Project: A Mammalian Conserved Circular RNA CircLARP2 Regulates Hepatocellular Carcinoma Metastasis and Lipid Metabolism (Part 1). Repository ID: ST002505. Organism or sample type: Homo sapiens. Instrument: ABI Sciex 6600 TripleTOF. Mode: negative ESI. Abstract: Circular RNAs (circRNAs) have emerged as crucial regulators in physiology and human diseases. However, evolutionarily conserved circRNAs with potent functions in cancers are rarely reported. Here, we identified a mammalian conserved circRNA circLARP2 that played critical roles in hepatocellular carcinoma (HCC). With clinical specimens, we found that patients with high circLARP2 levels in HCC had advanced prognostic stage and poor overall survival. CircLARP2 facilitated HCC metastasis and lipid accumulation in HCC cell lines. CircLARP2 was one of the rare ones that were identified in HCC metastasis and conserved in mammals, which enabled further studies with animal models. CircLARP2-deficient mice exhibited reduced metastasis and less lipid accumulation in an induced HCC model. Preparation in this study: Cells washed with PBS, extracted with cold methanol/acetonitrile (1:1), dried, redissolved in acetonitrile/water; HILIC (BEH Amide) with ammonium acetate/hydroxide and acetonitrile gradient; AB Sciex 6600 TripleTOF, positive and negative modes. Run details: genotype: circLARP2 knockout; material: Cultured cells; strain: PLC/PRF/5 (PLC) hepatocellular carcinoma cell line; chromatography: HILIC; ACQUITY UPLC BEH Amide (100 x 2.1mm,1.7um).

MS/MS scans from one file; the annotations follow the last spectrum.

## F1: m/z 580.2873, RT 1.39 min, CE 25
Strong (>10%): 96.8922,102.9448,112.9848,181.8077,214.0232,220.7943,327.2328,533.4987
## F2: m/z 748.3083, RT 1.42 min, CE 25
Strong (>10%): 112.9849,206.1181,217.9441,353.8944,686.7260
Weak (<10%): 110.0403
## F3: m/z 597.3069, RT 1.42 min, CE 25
Strong (>10%): 152.9954 [C3H6O5P-],213.8191,241.0130 [C6H10O8P-],281.2485 [C18H33O2-],315.0497 [C9H16O10P-],597.3063 [C27H50O12P- (precursor)]
Weak (<10%): 106.0772,223.0004,439.2433,572.6460
## F4: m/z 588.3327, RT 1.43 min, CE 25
Strong (>10%): 303.2338 [C20H31O2-],528.3107 [C27H47NO7P-]
Weak (<10%): 112.9848,174.9561,179.0898,216.2007,224.0694 [C7H15NO5P-],305.1777 [C18H25O4-],544.6387
## F5: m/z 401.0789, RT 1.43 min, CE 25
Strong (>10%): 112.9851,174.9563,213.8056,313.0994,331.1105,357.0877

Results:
F1 (580.2873): No annotation.
F2 (748.3083): Unassigned.
F3 (597.3069): LPI 18:1, C27H51O12P, [M-H]-; lysophosphatidylinositol by its class-specific fragments. The chain is known only by its carbons and double bonds.
F4 (588.3327): Level 3: LPC 20:4 | C28H50NO7P | [M+HCOO]-.
F5 (401.0789): No annotation.
